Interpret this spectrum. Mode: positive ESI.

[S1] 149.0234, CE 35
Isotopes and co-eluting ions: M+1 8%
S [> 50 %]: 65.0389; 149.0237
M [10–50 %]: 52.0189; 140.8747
Composition C8H5O3+; not identified further. May be an in-source fragment. RT = 804 s

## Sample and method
Source: Vibrio cholerae
Instrument: Thermo Fusion Orbitrap
Run details: material: bacterial cells; strain: N16961 background; method: hilic pos; sample source: Bacterial origin; factor: mutanat
Dataset: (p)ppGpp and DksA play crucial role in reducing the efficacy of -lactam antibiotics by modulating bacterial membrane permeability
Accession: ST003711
